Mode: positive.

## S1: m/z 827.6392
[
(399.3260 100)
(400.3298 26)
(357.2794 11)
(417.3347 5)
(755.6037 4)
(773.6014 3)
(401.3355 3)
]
No annotation. Eluted at 6.9 min.
